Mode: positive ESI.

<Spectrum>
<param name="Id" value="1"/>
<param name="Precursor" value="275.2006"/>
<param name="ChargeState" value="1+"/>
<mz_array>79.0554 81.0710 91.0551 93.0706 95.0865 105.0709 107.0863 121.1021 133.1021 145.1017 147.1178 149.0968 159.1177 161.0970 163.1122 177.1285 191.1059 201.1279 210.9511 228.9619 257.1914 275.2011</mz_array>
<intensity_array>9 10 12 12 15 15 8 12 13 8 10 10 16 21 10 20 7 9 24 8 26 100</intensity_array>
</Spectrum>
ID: Composition C18H27O2+; not identified further. RT = 5.6 min.
Peak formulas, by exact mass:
- 275.2011 = C18H27O2+ precursor
- 257.1914 = C18H25O+ (loss of H2O)
- 201.1279 = C14H17O+ (loss of C4H10O)
- 177.1285 = C12H17O+ (loss of C6H10O)
- 163.1122 = C11H15O+
- 161.0970 = C11H13O+
- 159.1177 = C12H15+
- 149.0968 = C10H13O+
- 147.1178 = C11H15+
- 145.1017 = C11H13+
- 133.1021 = C10H13+
- 121.1021 = C9H13+
- 107.0863 = C8H11+
- 105.0709 = C8H9+
- 95.0865 = C7H11+
- 93.0706 = C7H9+
- 91.0551 = C7H7+
- 81.0710 = C6H9+
- 79.0554 = C6H7+

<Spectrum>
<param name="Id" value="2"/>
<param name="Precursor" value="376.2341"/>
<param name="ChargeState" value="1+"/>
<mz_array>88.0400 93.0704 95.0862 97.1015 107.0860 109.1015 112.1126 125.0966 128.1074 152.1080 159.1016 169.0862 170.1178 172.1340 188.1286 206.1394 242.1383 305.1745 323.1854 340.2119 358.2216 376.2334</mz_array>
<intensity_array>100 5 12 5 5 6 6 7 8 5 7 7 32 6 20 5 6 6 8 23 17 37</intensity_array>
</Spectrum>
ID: Level 4: C18H33NO7 | [M+H]+. RT = 5.6 min.
Peak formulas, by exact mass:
- 376.2334 = C18H34NO7+ precursor
- 340.2119 = C18H30NO5+ (loss of 2 H2O)
- 323.1854 = C18H27O5+ (loss of 2 H2O + NH3)
- 305.1745 = C18H25O4+ (loss of H9NO3)
- 242.1383 = C12H20NO4+
- 206.1394 = C9H20NO4+
- 188.1286 = C9H18NO3+
- 172.1340 = C9H18NO2+
- 170.1178 = C9H16NO2+
- 169.0862 = C9H13O3+
- 159.1016 = C8H15O3+
- 152.1080 = C9H14NO+
- 128.1074 = C7H14NO+
- 125.0966 = C8H13O+
- 112.1126 = C7H14N+
- 109.1015 = C8H13+
- 107.0860 = C8H11+
- 97.1015 = C7H13+
- 95.0862 = C7H11+
- 93.0704 = C7H9+
- 88.0400 = C3H6NO2+

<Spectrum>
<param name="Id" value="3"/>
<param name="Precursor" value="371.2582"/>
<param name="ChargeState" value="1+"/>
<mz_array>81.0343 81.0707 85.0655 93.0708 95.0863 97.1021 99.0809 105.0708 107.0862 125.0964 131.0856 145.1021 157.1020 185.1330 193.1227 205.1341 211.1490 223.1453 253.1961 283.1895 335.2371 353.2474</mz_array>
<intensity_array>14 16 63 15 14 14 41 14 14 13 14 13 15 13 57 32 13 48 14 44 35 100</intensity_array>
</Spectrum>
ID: Unknown. RT = 5.5 min

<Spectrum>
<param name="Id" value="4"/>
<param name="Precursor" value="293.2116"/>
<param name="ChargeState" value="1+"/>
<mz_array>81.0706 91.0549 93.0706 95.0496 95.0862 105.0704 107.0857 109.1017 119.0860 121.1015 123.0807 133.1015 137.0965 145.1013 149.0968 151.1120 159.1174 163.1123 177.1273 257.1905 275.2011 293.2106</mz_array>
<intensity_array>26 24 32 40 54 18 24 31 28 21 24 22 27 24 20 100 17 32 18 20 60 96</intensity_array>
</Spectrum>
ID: Composition C18H29O3+; not identified further. RT = 5.5 min.
Peak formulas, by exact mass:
- 293.2106 = C18H29O3+ precursor
- 275.2011 = C18H27O2+ (loss of H2O)
- 257.1905 = C18H25O+ (loss of 2 H2O)
- 177.1273 = C12H17O+
- 163.1123 = C11H15O+
- 159.1174 = C12H15+
- 151.1120 = C10H15O+
- 149.0968 = C10H13O+
- 145.1013 = C11H13+
- 137.0965 = C9H13O+
- 133.1015 = C10H13+
- 123.0807 = C8H11O+
- 121.1015 = C9H13+
- 119.0860 = C9H11+
- 109.1017 = C8H13+
- 107.0857 = C8H11+
- 105.0704 = C8H9+
- 95.0862 = C7H11+
- 95.0496 = C6H7O+
- 93.0706 = C7H9+
- 91.0549 = C7H7+
- 81.0706 = C6H9+

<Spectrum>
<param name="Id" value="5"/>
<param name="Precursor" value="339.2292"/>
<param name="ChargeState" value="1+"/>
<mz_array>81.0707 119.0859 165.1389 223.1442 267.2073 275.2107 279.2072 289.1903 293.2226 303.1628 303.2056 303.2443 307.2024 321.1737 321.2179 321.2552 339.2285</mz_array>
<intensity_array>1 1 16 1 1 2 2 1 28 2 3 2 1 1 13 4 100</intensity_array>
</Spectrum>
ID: Composition C18H31N2O4+; not identified further. RT = 5.3 min.
Peak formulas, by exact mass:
- 339.2285 = C18H31N2O4+ precursor
- 321.2179 = C18H29N2O3+ (loss of H2O)
- 293.2226 = C17H29N2O2+ (loss of CH2O2)
- 279.2072 = C16H27N2O2+ (loss of C2H4O2)
- 267.2073 = C15H27N2O2+ (loss of C3H4O2)
- 223.1442 = C12H19N2O2+
- 165.1389 = C10H17N2+

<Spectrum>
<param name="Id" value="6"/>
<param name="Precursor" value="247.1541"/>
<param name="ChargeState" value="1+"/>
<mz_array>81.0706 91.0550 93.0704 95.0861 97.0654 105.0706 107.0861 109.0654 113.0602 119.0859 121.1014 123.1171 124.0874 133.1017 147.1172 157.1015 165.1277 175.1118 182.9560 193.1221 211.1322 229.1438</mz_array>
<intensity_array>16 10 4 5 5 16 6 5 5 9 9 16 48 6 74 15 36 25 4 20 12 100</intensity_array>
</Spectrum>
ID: Likely formula C12H22O5 ([M+H]+, ion C12H23O5+). RT = 5.1 min.
Candidates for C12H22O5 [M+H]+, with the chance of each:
- 3-hydroxydodecanedioic acid, O=C(O)CCCCCCCCC(O)CC(=O)O, p=43%
- 6-hydroxydodecanedioic acid, O=C(O)CCCCCC(O)CCCCC(=O)O, p=8%
- 5-hydroxydodecanedioic acid, O=C(O)CCCCCCC(O)CCCC(=O)O, p=5%
- something else, p=44%
Peak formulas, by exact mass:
- 229.1438 = C12H21O4+ (loss of H2O)
- 193.1221 = C12H17O2+ (loss of 3 H2O)
- 175.1118 = C12H15O+ (loss of H8O4)
- 165.1277 = C11H17O+ (loss of CH6O4)
- 157.1015 = C12H13+ (loss of H10O5)
- 147.1172 = C11H15+
- 133.1017 = C10H13+
- 123.1171 = C9H15+
- 121.1014 = C9H13+
- 119.0859 = C9H11+
- 113.0602 = C6H9O2+
- 109.0654 = C7H9O+
- 107.0861 = C8H11+
- 105.0706 = C8H9+
- 97.0654 = C6H9O+
- 95.0861 = C7H11+
- 93.0704 = C7H9+
- 91.0550 = C7H7+
- 81.0706 = C6H9+

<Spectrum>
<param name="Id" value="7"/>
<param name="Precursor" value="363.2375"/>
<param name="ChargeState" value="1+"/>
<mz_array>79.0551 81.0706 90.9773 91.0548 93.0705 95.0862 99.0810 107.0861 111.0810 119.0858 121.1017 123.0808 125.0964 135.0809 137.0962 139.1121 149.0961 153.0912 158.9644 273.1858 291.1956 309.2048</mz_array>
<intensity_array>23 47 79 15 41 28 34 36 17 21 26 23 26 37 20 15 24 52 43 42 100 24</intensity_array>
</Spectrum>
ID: Likely formula C18H34O7 ([M+H]+, ion C18H35O7+). RT = 5.1 min.
Peak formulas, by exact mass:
- 291.1956 = C18H27O3+ (loss of H8O4)
- 273.1858 = C18H25O2+ (loss of H10O5)
- 153.0912 = C9H13O2+
- 149.0961 = C10H13O+
- 139.1121 = C9H15O+
- 137.0962 = C9H13O+
- 135.0809 = C9H11O+
- 125.0964 = C8H13O+
- 123.0808 = C8H11O+
- 121.1017 = C9H13+
- 119.0858 = C9H11+
- 111.0810 = C7H11O+
- 107.0861 = C8H11+
- 99.0810 = C6H11O+
- 95.0862 = C7H11+
- 93.0705 = C7H9+
- 91.0548 = C7H7+
- 81.0706 = C6H9+
- 79.0551 = C6H7+

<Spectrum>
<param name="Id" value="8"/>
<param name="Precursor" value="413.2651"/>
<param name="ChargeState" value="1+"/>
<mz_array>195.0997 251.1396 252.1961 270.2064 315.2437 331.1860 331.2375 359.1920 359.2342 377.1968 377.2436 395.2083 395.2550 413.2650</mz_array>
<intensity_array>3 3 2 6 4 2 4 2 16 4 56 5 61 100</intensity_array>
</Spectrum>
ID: Level 4: C21H36N2O6 | [M+H]+. RT = 5.1 min.
Peak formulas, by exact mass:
- 413.2650 = C21H37N2O6+ precursor
- 395.2550 = C21H35N2O5+ (loss of H2O)
- 377.2436 = C21H33N2O4+ (loss of 2 H2O)
- 359.2342 = C21H31N2O3+ (loss of 3 H2O)
- 331.2375 = C20H31N2O2+ (loss of CH6O4)
- 315.2437 = C20H31N2O+ (loss of CH6O5)
- 270.2064 = C15H28NO3+
- 251.1396 = C13H19N2O3+

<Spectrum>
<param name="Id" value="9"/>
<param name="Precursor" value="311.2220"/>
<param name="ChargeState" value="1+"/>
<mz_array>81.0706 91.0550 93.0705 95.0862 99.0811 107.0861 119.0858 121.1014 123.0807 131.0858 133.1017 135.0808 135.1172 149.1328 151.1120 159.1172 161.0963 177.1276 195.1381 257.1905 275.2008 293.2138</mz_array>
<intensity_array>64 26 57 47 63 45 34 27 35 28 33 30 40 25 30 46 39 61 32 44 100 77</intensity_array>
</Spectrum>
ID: Composition C18H31O4+; not identified further. RT = 5.3 min.
Peak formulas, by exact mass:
- 293.2138 = C18H29O3+ (loss of H2O)
- 275.2008 = C18H27O2+ (loss of 2 H2O)
- 257.1905 = C18H25O+ (loss of 3 H2O)
- 195.1381 = C12H19O2+
- 177.1276 = C12H17O+
- 161.0963 = C11H13O+
- 159.1172 = C12H15+
- 151.1120 = C10H15O+
- 149.1328 = C11H17+
- 135.1172 = C10H15+
- 135.0808 = C9H11O+
- 133.1017 = C10H13+
- 131.0858 = C10H11+
- 123.0807 = C8H11O+
- 121.1014 = C9H13+
- 119.0858 = C9H11+
- 107.0861 = C8H11+
- 99.0811 = C6H11O+
- 95.0862 = C7H11+
- 93.0705 = C7H9+
- 91.0550 = C7H7+
- 81.0706 = C6H9+

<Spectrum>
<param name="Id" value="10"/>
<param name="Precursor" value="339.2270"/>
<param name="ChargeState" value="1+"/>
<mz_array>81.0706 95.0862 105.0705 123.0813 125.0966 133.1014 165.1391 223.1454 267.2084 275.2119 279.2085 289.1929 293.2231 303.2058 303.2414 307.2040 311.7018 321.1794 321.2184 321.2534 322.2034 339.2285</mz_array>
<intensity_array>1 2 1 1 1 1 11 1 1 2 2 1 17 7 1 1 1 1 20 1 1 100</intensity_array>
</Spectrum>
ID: Composition C18H31N2O4+; not identified further. RT = 5.3 min.
Peak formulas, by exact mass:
- 339.2285 = C18H31N2O4+ precursor
- 322.2034 = C18H28NO4+ (loss of NH3)
- 321.2184 = C18H29N2O3+ (loss of H2O)
- 307.2040 = C17H27N2O3+ (loss of CH4O)
- 293.2231 = C17H29N2O2+ (loss of CH2O2)
- 289.1929 = C17H25N2O2+ (loss of CH6O2)
- 279.2085 = C16H27N2O2+ (loss of C2H4O2)
- 275.2119 = C17H27N2O+ (loss of CH2O2 + H2O)
- 267.2084 = C15H27N2O2+ (loss of C3H4O2)
- 223.1454 = C12H19N2O2+
- 165.1391 = C10H17N2+
- 133.1014 = C10H13+
- 123.0813 = C8H11O+
- 105.0705 = C8H9+
- 95.0862 = C7H11+
- 81.0706 = C6H9+

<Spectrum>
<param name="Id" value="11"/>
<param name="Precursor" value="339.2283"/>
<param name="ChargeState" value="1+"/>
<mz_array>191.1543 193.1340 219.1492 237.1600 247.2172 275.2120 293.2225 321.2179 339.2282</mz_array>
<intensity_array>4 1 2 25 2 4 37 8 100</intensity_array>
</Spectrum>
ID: Composition C18H31N2O4+; not identified further. RT = 5.4 min.
Peak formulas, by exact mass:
- 339.2282 = C18H31N2O4+ precursor
- 321.2179 = C18H29N2O3+ (loss of H2O)
- 293.2225 = C17H29N2O2+ (loss of CH2O2)
- 275.2120 = C17H27N2O+ (loss of CH2O2 + H2O)
- 247.2172 = C16H27N2+ (loss of C2H4O4)
- 237.1600 = C13H21N2O2+
- 219.1492 = C13H19N2O+
- 191.1543 = C12H19N2+

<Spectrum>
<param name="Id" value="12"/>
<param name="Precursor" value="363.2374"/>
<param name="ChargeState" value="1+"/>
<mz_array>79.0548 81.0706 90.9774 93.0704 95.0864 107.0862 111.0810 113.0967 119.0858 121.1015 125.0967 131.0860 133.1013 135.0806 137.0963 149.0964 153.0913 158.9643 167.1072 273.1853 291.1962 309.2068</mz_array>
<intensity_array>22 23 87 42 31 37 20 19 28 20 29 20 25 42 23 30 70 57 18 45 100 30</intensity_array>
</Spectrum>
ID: Likely formula C18H34O7 ([M+H]+, ion C18H35O7+). RT = 5.3 min.
Peak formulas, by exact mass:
- 309.2068 = C18H29O4+ (loss of 3 H2O)
- 291.1962 = C18H27O3+ (loss of H8O4)
- 273.1853 = C18H25O2+ (loss of H10O5)
- 167.1072 = C10H15O2+
- 153.0913 = C9H13O2+
- 149.0964 = C10H13O+
- 137.0963 = C9H13O+
- 135.0806 = C9H11O+
- 133.1013 = C10H13+
- 131.0860 = C10H11+
- 125.0967 = C8H13O+
- 121.1015 = C9H13+
- 119.0858 = C9H11+
- 113.0967 = C7H13O+
- 111.0810 = C7H11O+
- 107.0862 = C8H11+
- 95.0864 = C7H11+
- 93.0704 = C7H9+
- 81.0706 = C6H9+
- 79.0548 = C6H7+

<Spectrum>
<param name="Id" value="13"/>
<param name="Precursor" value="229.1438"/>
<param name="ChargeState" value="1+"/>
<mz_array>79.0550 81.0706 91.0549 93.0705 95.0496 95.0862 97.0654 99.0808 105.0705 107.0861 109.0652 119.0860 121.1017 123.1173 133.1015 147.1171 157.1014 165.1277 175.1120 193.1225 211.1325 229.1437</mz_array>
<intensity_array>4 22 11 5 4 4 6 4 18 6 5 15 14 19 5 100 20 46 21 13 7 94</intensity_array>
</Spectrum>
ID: C12H20O4, [M+H]+: FA 12:2;O2 or an isomer (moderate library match). (fatty acid). RT = 5.1 min.
Peak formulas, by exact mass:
- 229.1437 = C12H21O4+ precursor
- 193.1225 = C12H17O2+ (loss of 2 H2O)
- 175.1120 = C12H15O+ (loss of 3 H2O)
- 165.1277 = C11H17O+ (loss of CH2O2 + H2O)
- 157.1014 = C12H13+ (loss of H8O4)
- 147.1171 = C11H15+ (loss of CH6O4)
- 133.1015 = C10H13+ (loss of C2H8O4)
- 123.1173 = C9H15+
- 121.1017 = C9H13+
- 119.0860 = C9H11+
- 109.0652 = C7H9O+
- 107.0861 = C8H11+
- 105.0705 = C8H9+
- 99.0808 = C6H11O+
- 97.0654 = C6H9O+
- 95.0862 = C7H11+
- 95.0496 = C6H7O+
- 93.0705 = C7H9+
- 91.0549 = C7H7+
- 81.0706 = C6H9+
- 79.0550 = C6H7+

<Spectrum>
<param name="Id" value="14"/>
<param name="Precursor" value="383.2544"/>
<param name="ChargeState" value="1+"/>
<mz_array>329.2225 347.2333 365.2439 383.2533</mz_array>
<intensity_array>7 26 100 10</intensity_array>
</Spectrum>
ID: Likely formula C20H34N2O5 ([M+H]+, ion C20H35N2O5+). RT = 5.0 min.
Candidates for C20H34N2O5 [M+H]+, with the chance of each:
- CCCCCC(O)c1c(C=CC(O)C(O)CCCC(=O)OC)nc(C)n1C, p=18%
- CC1(C(O)CCN2C(=O)NC(=O)C2CCCCCCC(=O)O)CCCCC1, p=6%
- CC1(CCCCCCC(=O)O)C(=O)NC(=O)N1CCC(O)C1CCCCC1, p=6%
- CC1CCC(C(O)CCn2c(CCCCCCC(=O)O)c(O)[nH]c2=O)CC1, p=4%
- something else, p=66%
Peak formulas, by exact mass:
- 383.2533 = C20H35N2O5+ precursor
- 365.2439 = C20H33N2O4+ (loss of H2O)
- 347.2333 = C20H31N2O3+ (loss of 2 H2O)
- 329.2225 = C20H29N2O2+ (loss of 3 H2O)

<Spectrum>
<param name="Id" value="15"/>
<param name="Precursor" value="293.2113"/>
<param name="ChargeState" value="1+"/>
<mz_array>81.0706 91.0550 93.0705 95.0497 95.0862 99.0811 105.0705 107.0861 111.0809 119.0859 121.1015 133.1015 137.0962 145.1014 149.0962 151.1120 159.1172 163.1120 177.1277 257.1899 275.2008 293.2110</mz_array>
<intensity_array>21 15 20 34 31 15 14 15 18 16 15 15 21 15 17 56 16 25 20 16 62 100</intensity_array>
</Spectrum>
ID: Composition C18H29O3+; not identified further. RT = 5.6 min.
Peak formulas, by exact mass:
- 293.2110 = C18H29O3+ precursor
- 275.2008 = C18H27O2+ (loss of H2O)
- 257.1899 = C18H25O+ (loss of 2 H2O)
- 177.1277 = C12H17O+
- 163.1120 = C11H15O+
- 159.1172 = C12H15+
- 151.1120 = C10H15O+
- 149.0962 = C10H13O+
- 145.1014 = C11H13+
- 137.0962 = C9H13O+
- 133.1015 = C10H13+
- 121.1015 = C9H13+
- 119.0859 = C9H11+
- 111.0809 = C7H11O+
- 107.0861 = C8H11+
- 105.0705 = C8H9+
- 99.0811 = C6H11O+
- 95.0862 = C7H11+
- 95.0497 = C6H7O+
- 93.0705 = C7H9+
- 91.0550 = C7H7+
- 81.0706 = C6H9+

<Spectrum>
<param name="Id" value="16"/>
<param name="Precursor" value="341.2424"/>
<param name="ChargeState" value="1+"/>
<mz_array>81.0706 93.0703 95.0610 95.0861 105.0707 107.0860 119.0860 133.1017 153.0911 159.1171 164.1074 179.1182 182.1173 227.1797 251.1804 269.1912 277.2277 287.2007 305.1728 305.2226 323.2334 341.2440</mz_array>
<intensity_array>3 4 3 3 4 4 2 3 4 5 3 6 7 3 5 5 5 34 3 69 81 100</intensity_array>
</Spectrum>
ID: Composition C18H33N2O4+; not identified further. RT = 5.5 min.
Peak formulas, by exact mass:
- 341.2440 = C18H33N2O4+ precursor
- 323.2334 = C18H31N2O3+ (loss of H2O)
- 305.2226 = C18H29N2O2+ (loss of 2 H2O)
- 277.2277 = C17H29N2O+ (loss of CH2O2 + H2O)
- 182.1173 = C10H16NO2+
- 179.1182 = C10H15N2O+
- 159.1171 = C12H15+
- 153.0911 = C9H13O2+
- 107.0860 = C8H11+
- 105.0707 = C8H9+
- 95.0861 = C7H11+
- 93.0703 = C7H9+

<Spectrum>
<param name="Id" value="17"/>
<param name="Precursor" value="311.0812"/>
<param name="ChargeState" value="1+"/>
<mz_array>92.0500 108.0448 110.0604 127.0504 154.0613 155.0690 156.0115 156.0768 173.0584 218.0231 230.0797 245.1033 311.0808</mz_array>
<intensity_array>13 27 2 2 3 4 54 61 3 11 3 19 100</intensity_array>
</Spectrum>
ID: [M+H]+ of Sulfadimethoxine (C12H14N4O4S); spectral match. COc1cc(NS(=O)(=O)c2ccc(N)cc2)nc(OC)n1. Belongs to Benzenoids > Benzene and substituted derivatives. RT = 5.4 min.
Peak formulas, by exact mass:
- 311.0808 = C12H15N4O4S+ precursor
- 245.1033 = C12H13N4O2+ (loss of H2O2S)
- 218.0231 = C6H8N3O4S+ (loss of C6H7N)
- 156.0768 = C6H10N3O2+
- 156.0115 = C6H6NO2S+
- 154.0613 = C6H8N3O2+
- 127.0504 = C5H7N2O2+
- 110.0604 = C6H8NO+
- 108.0448 = C6H6NO+
- 92.0500 = C6H6N+

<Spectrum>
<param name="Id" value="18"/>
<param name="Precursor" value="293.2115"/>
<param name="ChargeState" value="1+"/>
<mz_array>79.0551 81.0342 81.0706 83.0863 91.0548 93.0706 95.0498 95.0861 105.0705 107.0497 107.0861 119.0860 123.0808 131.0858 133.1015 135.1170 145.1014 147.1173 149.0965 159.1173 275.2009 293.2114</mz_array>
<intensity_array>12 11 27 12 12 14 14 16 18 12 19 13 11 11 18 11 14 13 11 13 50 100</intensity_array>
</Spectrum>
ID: Composition C18H29O3+; not identified further. Likely class: Fatty Acyls. RT = 5.1 min.
Peak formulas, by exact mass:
- 293.2114 = C18H29O3+ precursor
- 275.2009 = C18H27O2+ (loss of H2O)
- 159.1173 = C12H15+
- 149.0965 = C10H13O+
- 147.1173 = C11H15+
- 145.1014 = C11H13+
- 135.1170 = C10H15+
- 133.1015 = C10H13+
- 131.0858 = C10H11+
- 123.0808 = C8H11O+
- 119.0860 = C9H11+
- 107.0861 = C8H11+
- 107.0497 = C7H7O+
- 105.0705 = C8H9+
- 95.0861 = C7H11+
- 95.0498 = C6H7O+
- 93.0706 = C7H9+
- 91.0548 = C7H7+
- 83.0863 = C6H11+
- 81.0706 = C6H9+
- 81.0342 = C5H5O+
- 79.0551 = C6H7+

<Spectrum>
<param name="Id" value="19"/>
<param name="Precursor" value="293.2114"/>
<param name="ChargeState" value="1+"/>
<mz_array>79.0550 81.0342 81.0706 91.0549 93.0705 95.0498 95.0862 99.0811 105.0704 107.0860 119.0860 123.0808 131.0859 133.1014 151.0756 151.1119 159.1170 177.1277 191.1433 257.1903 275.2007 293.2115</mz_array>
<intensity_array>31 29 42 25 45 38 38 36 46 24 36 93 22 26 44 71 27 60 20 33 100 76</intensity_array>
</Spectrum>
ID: Composition C18H29O3+; not identified further. Likely class: Fatty Acyls. RT = 5.3 min.
Peak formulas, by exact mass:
- 293.2115 = C18H29O3+ precursor
- 275.2007 = C18H27O2+ (loss of H2O)
- 257.1903 = C18H25O+ (loss of 2 H2O)
- 191.1433 = C13H19O+
- 177.1277 = C12H17O+
- 159.1170 = C12H15+
- 151.1119 = C10H15O+
- 151.0756 = C9H11O2+
- 133.1014 = C10H13+
- 131.0859 = C10H11+
- 123.0808 = C8H11O+
- 119.0860 = C9H11+
- 107.0860 = C8H11+
- 105.0704 = C8H9+
- 99.0811 = C6H11O+
- 95.0862 = C7H11+
- 95.0498 = C6H7O+
- 93.0705 = C7H9+
- 91.0549 = C7H7+
- 81.0706 = C6H9+
- 81.0342 = C5H5O+
- 79.0550 = C6H7+

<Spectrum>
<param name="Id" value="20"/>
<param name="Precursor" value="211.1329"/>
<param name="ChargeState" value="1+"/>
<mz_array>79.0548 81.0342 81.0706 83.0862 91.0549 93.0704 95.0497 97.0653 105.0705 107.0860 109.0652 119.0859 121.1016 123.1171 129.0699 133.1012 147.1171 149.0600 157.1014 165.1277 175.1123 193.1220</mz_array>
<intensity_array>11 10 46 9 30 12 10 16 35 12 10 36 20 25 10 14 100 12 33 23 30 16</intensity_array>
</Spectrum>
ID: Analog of FA 12:2;O2; mass difference -18.0106, -H2O. That gives C12H19O3+. The scaffold is a hypothesis. RT = 5.0 min.
Peak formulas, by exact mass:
- 193.1220 = C12H17O2+ (loss of H2O)
- 175.1123 = C12H15O+ (loss of 2 H2O)
- 165.1277 = C11H17O+ (loss of CH2O2)
- 157.1014 = C12H13+ (loss of 3 H2O)
- 147.1171 = C11H15+ (loss of CH2O2 + H2O)
- 133.1012 = C10H13+ (loss of C2H6O3)
- 129.0699 = C10H9+ (loss of C2H10O3)
- 123.1171 = C9H15+ (loss of C3H4O3)
- 121.1016 = C9H13+ (loss of C3H6O3)
- 119.0859 = C9H11+ (loss of C3H8O3)
- 109.0652 = C7H9O+
- 107.0860 = C8H11+
- 105.0705 = C8H9+
- 97.0653 = C6H9O+
- 95.0497 = C6H7O+
- 93.0704 = C7H9+
- 91.0549 = C7H7+
- 83.0862 = C6H11+
- 81.0706 = C6H9+
- 79.0548 = C6H7+

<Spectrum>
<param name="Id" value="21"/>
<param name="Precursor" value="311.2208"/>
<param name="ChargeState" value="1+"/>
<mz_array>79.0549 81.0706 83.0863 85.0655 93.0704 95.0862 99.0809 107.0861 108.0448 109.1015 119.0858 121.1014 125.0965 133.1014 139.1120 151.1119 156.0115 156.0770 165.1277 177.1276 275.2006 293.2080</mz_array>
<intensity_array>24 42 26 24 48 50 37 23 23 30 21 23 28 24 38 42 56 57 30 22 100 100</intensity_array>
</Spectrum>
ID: Composition C18H31O4+; not identified further. RT = 5.6 min.
Peak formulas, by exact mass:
- 275.2006 = C18H27O2+ (loss of 2 H2O)
- 177.1276 = C12H17O+
- 165.1277 = C11H17O+
- 151.1119 = C10H15O+
- 139.1120 = C9H15O+
- 133.1014 = C10H13+
- 125.0965 = C8H13O+
- 121.1014 = C9H13+
- 119.0858 = C9H11+
- 109.1015 = C8H13+
- 107.0861 = C8H11+
- 99.0809 = C6H11O+
- 95.0862 = C7H11+
- 93.0704 = C7H9+
- 85.0655 = C5H9O+
- 83.0863 = C6H11+
- 81.0706 = C6H9+
- 79.0549 = C6H7+

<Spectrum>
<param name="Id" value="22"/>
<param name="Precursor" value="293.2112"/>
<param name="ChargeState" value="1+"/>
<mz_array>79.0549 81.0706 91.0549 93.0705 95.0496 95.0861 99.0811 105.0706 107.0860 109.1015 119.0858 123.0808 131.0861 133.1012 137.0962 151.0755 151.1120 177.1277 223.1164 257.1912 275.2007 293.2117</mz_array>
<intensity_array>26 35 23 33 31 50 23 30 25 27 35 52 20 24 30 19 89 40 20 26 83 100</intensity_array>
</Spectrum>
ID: Composition C18H29O3+; not identified further. RT = 5.4 min.
Peak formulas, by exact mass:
- 293.2117 = C18H29O3+ precursor
- 275.2007 = C18H27O2+ (loss of H2O)
- 257.1912 = C18H25O+ (loss of 2 H2O)
- 177.1277 = C12H17O+
- 151.1120 = C10H15O+
- 151.0755 = C9H11O2+
- 137.0962 = C9H13O+
- 133.1012 = C10H13+
- 131.0861 = C10H11+
- 123.0808 = C8H11O+
- 119.0858 = C9H11+
- 109.1015 = C8H13+
- 107.0860 = C8H11+
- 105.0706 = C8H9+
- 99.0811 = C6H11O+
- 95.0861 = C7H11+
- 95.0496 = C6H7O+
- 93.0705 = C7H9+
- 91.0549 = C7H7+
- 81.0706 = C6H9+
- 79.0549 = C6H7+

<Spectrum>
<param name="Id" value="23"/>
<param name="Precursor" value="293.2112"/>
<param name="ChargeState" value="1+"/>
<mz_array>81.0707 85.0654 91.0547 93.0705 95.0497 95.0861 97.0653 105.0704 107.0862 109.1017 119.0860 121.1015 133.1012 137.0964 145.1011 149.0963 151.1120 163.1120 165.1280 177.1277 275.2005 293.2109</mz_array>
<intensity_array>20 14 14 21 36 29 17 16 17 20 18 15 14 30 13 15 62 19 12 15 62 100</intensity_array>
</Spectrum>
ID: Composition C18H29O3+; not identified further. RT = 5.5 min.
Peak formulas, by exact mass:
- 293.2109 = C18H29O3+ precursor
- 275.2005 = C18H27O2+ (loss of H2O)
- 177.1277 = C12H17O+
- 165.1280 = C11H17O+
- 163.1120 = C11H15O+
- 151.1120 = C10H15O+
- 149.0963 = C10H13O+
- 145.1011 = C11H13+
- 137.0964 = C9H13O+
- 133.1012 = C10H13+
- 121.1015 = C9H13+
- 119.0860 = C9H11+
- 109.1017 = C8H13+
- 107.0862 = C8H11+
- 105.0704 = C8H9+
- 97.0653 = C6H9O+
- 95.0861 = C7H11+
- 95.0497 = C6H7O+
- 93.0705 = C7H9+
- 91.0547 = C7H7+
- 85.0654 = C5H9O+
- 81.0707 = C6H9+

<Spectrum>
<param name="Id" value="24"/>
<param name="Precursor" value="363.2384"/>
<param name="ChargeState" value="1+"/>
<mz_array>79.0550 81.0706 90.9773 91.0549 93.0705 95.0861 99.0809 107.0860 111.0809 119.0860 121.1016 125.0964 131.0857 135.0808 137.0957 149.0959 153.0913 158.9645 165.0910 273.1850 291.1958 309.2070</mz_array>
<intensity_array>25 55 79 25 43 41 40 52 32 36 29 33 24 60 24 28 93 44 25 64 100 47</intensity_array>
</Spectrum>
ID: Likely formula C18H34O7 ([M+H]+, ion C18H35O7+). RT = 5.2 min.
Peak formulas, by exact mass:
- 309.2070 = C18H29O4+ (loss of 3 H2O)
- 291.1958 = C18H27O3+ (loss of H8O4)
- 273.1850 = C18H25O2+ (loss of H10O5)
- 165.0910 = C10H13O2+
- 153.0913 = C9H13O2+
- 149.0959 = C10H13O+
- 137.0957 = C9H13O+
- 135.0808 = C9H11O+
- 131.0857 = C10H11+
- 125.0964 = C8H13O+
- 121.1016 = C9H13+
- 119.0860 = C9H11+
- 111.0809 = C7H11O+
- 107.0860 = C8H11+
- 99.0809 = C6H11O+
- 95.0861 = C7H11+
- 93.0705 = C7H9+
- 91.0549 = C7H7+
- 81.0706 = C6H9+
- 79.0550 = C6H7+

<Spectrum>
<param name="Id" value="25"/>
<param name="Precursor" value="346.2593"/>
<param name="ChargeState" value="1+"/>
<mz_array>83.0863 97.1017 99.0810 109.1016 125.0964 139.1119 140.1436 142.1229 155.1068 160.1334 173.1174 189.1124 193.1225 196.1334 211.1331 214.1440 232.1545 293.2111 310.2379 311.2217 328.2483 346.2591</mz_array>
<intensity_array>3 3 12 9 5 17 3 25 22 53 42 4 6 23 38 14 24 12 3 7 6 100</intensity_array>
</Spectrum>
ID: Likely formula C18H35NO5 ([M+H]+, ion C18H36NO5+). RT = 5.6 min.
Peak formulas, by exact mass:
- 346.2591 = C18H36NO5+ precursor
- 328.2483 = C18H34NO4+ (loss of H2O)
- 311.2217 = C18H31O4+ (loss of H2O + NH3)
- 310.2379 = C18H32NO3+ (loss of 2 H2O)
- 293.2111 = C18H29O3+ (loss of 2 H2O + NH3)
- 232.1545 = C11H22NO4+
- 214.1440 = C11H20NO3+
- 189.1124 = C9H17O4+
- 173.1174 = C9H17O3+
- 160.1334 = C8H18NO2+
- 155.1068 = C9H15O2+
- 142.1229 = C8H16NO+
- 140.1436 = C9H18N+
- 139.1119 = C9H15O+
- 125.0964 = C8H13O+
- 109.1016 = C8H13+
- 99.0810 = C6H11O+
- 97.1017 = C7H13+
- 83.0863 = C6H11+

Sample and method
Species: Mus musculus
Mass spectrometer: Q Exactive
Preparation in this study: Fecal samples extracted with methanol-water (4:1) with sulfadimethoxine internal standard; reverse-phase C18 LC-MS on Q Exactive, positive electrospray.
Study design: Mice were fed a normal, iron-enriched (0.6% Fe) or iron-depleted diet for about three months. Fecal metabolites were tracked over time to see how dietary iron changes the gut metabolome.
Health: healthy
Method: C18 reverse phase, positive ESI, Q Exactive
Extract: methanol-water (4:1)
Material: feces
Dataset: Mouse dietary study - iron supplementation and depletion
